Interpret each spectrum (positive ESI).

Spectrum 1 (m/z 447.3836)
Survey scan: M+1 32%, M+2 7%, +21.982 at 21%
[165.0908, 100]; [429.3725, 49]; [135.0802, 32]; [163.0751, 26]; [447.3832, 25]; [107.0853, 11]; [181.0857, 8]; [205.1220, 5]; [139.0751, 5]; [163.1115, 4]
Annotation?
The ion is C29H51O3+. Class: Prenol lipids. (p = 1.00). It comes off at 6.3 min. Collision energy 35.
Peak assignments: 107.0853 C8H11+; 135.0802 C9H11O+; 139.0751 C8H11O2+; 163.0751 C10H11O2+; 163.1115 C11H15O+; 165.0908 C10H13O2+; 181.0857 C10H13O3+; 205.1220 C13H17O2+; 429.3725 C29H49O2+ (loss of H2O); 447.3832 C29H51O3+ (precursor)

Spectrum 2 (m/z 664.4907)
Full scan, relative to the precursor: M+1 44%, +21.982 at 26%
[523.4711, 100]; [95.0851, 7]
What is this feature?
[M+H]+ of PE 30:0, C35H70NO8P (rule-based lipid annotation). It comes off at 6.3 min. Collision energy 35.
Peak assignments: 95.0851 C7H11+; 523.4711 C33H63O4+

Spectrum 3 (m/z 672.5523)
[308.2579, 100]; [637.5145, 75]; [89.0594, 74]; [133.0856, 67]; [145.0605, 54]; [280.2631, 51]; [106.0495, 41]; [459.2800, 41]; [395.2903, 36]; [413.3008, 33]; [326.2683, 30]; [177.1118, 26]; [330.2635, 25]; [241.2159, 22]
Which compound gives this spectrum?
Likely formula C37H70N2O7 ([M+NH4]+, ion C37H74N3O7+). Class: Carboxylic acids and derivatives. (p = 0.93). It comes off at 6.4 min. Collision energy 35.
Ranked candidates for C37H70N2O7 [M+NH4]+: CC(C)CCCCCCCCCCCC(=O)OC(CCCCCCCCCCCC(C)C)CC(=O)NCC(=O)NC(CO)C(=O)O: 0.30; NAGlySer 15:0/17:0, CCCCCCCCCCCCCCC(=O)OC(CCCCCCCC)CCCCCCCC(=O)NCC(=O)NC(CO)C(=O)O: 0.05; none of these: 0.65
Peak assignments: 106.0495 C3H8NO3+; 145.0605 C5H9N2O3+; 241.2159 C15H29O2+; 280.2631 C18H34NO+; 308.2579 C19H34NO2+; 326.2683 C19H36NO3+; 330.2635 C18H36NO4+; 413.3008 C22H41N2O5+; 637.5145 C37H69N2O6+ (loss of H2O + NH3)

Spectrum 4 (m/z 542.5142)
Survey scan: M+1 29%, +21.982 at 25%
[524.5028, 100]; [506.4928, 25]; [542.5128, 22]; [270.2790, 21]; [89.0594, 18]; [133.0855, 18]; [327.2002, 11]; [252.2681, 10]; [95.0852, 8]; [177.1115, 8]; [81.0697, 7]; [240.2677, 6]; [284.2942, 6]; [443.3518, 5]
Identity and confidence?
Likely formula C33H67NO4 ([M+H]+, ion C33H68NO4+). Class: Sphingolipids. (p = 0.96). It comes off at 6.4 min. Collision energy 35.
Peak assignments: 81.0697 C6H9+; 95.0852 C7H11+; 240.2677 C16H34N+; 252.2681 C17H34N+; 270.2790 C17H36NO+; 284.2942 C18H38NO+; 506.4928 C33H64NO2+ (loss of 2 H2O); 524.5028 C33H66NO3+ (loss of H2O); 542.5128 C33H68NO4+ (precursor)

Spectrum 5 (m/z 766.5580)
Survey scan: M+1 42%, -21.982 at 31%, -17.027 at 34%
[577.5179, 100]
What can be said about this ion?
phosphatidylglycerol (or its isomer BMP); PG 34:1; C40H77O10P; [M+NH4]+. Sum composition; the individual chains are not resolved. It comes off at 6.5 min. Collision energy 35.
Peak assignments: 577.5179 C37H69O4+

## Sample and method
Organism or sample type: Homo sapiens
Acquired on: Obitrap ID-X Tribrid
Clinical group: deceased body donor
Material: tibial bone
Time: 219 days post-mortem
Decomposition stage: Skeletonised
Method: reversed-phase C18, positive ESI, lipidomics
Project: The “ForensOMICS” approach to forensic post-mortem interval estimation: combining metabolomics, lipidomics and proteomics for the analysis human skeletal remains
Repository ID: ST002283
